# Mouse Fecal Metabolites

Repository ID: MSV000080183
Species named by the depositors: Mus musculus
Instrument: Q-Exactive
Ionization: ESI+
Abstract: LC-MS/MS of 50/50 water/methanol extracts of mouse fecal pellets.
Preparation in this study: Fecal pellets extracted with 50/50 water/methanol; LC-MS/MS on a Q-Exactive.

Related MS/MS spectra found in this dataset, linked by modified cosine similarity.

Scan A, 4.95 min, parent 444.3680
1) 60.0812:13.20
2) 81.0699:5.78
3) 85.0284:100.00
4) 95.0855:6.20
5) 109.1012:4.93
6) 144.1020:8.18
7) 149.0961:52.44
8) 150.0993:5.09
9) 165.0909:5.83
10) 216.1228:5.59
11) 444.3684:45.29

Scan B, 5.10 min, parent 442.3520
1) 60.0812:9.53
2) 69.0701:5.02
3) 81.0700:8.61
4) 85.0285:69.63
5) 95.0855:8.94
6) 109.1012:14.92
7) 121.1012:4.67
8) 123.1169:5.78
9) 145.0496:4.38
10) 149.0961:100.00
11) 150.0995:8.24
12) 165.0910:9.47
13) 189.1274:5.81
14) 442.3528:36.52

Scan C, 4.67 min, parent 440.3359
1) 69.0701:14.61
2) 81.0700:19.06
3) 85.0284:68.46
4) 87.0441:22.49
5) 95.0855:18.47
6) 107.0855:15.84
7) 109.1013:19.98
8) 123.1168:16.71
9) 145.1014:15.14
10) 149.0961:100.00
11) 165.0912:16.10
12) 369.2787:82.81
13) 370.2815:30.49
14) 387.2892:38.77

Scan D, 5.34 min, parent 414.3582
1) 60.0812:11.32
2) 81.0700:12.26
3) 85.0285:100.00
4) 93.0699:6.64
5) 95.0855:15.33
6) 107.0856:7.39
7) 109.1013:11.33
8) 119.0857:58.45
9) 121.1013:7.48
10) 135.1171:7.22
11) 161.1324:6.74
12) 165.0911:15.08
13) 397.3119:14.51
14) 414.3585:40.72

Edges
B to A: +2.0160, +H2
C to B: +2.0161, +H2
D to A: +30.0098, +CH2O

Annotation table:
B: [M+H]+ of CAR 18:1;O, C25H47NO5 (rule-based lipid annotation).
A: Fragment formulas: 149.0961 C10H13O+, 144.1020 C7H14NO2+, 85.0284 C4H5O2+, 60.0812 C3H10N+. Level 3: CAR 18:0;O | C25H49NO5 | [M+H]+.
C: Fragments: 369.2787 C25H37O2+, 149.0961 C10H13O+. Level 3: CAR 18:2;O | C25H45NO5 | [M+H]+.
D: Level 3: CAR 17:0 | C24H47NO4 | [M+H]+. Branching and the place of the chain on the backbone are not determined.
